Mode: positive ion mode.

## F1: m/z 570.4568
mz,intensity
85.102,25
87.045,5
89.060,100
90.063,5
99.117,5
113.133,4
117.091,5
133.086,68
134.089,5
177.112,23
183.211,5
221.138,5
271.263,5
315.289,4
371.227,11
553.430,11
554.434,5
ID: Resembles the [M+NH4]+ spectrum of Polidocanol (CCCCCCCCCCCCOCCOCCOCCOCCOCCOCCOCCOCCOCCO, m/z 600.4681); the precursor differs by -CH2O. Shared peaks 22, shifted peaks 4. Formula C29H60O9, [M+NH4]+. Treat the relationship as a lead only. Observed at 5.6 min.

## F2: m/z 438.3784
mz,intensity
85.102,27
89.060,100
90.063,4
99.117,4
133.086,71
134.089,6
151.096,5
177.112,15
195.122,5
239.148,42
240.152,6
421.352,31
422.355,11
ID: Ion C23H52NO6+, likely [M+NH4]+ of C23H48O6; structure open. (p = 0.99). Observed at 5.6 min.
Ranked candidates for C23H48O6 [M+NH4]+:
2-[2-[2-[2-(2-tridecoxyethoxy)ethoxy]ethoxy]ethoxy]ethanol, CCCCCCCCCCCCCOCCOCCOCCOCCOCCO, p=0.30
other, p=0.70

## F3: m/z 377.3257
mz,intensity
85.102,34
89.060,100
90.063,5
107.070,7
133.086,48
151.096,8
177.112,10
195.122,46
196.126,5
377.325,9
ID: Ion formula C21H45O5+; adduct and structure open. (p = 1.00). Observed at 5.6 min.

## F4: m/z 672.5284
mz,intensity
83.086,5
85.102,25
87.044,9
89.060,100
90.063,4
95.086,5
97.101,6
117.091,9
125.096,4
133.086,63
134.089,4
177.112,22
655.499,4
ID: Ion C34H74NO11+, likely [M+NH4]+ of C34H70O11; structure open. Likely class: Organooxygen compounds. (p = 0.99). Observed at 5.7 min.
Ranked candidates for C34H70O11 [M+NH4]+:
CCCCCCCCCCCCCCOCCOCCOCCOCCOCCOCCOCCOCCOCCOCCO, p=0.50
other, p=0.50

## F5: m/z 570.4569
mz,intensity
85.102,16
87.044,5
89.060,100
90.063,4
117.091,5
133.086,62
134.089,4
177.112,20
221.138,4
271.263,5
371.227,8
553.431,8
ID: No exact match. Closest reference: Polidocanol, CCCCCCCCCCCCOCCOCCOCCOCCOCCOCCOCCOCCOCCO ([M+NH4]+ 600.4681), shifted by -30.0106 (-CH2O). 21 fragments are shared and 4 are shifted. So [M+NH4]+ of C29H60O9. The formula is firmer than the structure. Observed at 5.7 min.

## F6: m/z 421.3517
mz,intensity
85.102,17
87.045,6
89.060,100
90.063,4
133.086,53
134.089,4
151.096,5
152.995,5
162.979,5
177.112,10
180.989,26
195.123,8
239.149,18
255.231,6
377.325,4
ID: Ion C23H49O6+, likely [M+H]+ of C23H48O6; structure open. (p = 0.99). Observed at 5.7 min.
Ranked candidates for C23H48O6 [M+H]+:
2-[2-[2-[2-(2-tridecoxyethoxy)ethoxy]ethoxy]ethoxy]ethanol, CCCCCCCCCCCCCOCCOCCOCCOCCOCCO, p=0.30
other, p=0.70

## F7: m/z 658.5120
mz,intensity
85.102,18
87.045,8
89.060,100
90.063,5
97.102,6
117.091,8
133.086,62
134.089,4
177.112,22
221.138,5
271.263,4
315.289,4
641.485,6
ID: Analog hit: Polidocanol | CCCCCCCCCCCCOCCOCCOCCOCCOCCOCCOCCOCCOCCO | [M+NH4]+ | delta +58.0419 | +C3H6O. (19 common, 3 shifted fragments) Likely C33H68O11, observed as [M+NH4]+. The link is tentative. Observed at 5.7 min.

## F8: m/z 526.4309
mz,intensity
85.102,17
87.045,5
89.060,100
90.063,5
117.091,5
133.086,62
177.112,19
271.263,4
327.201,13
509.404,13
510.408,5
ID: Ion C27H60NO8+, likely [M+NH4]+ of C27H56O8; structure open. Likely class: Organooxygen compounds. (p = 0.95). Observed at 5.7 min.
Ranked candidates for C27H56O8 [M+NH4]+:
CCCCCCCCCCCCCOCCOCCOCCOCCOCCOCCOCCO, p=0.19
CCCCCCCCCCCC(C)OCCOCCOCCOCCOCCOCCOCCO (in silico), p=0.10
other, p=0.71

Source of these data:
Source given for the study: drinking fountain
MS platform: Q Exactive
Preparation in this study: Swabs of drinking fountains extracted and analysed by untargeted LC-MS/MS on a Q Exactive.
This injection: setting: public drinking fountain; material: drinking fountain swab
Title: Wide MS Course Human Habitat Group 5
